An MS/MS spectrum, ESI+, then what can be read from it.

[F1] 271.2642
55.0553 105 C4H7+
57.0709 489 C4H9+
69.0708 202 C5H9+
71.0865 290 C5H11+
83.0864 175 C6H11+ (loss of C11H24O2)
85.1019 168 C6H13+ (loss of C11H22O2)
97.1019 121 C7H13+ (loss of C10H22O2)
103.0759 380 C5H11O2+ (loss of C12H24)
117.0914 217 C6H13O2+ (loss of C11H22)
271.2631 999 C17H35O2+ (precursor)
ID: Likely formula C17H34O2 ([M+H]+, ion C17H35O2+). Class: Fatty Acyls. Confidence 0.99. Eluted at 6.7 min.
Chance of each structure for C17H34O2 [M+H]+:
  0.38 Methyl hexadecanoate, CCCCCCCCCCCCCCCC(=O)OC
  0.62 none of these

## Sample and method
Source: Streptomyces coelicolor
Mass spectrometer: Diones UltiMate 3000
Preparation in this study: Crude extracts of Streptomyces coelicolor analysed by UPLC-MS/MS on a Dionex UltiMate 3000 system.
Data set: Streptomyces data August 2019
Tags: Streptomyces
Accession: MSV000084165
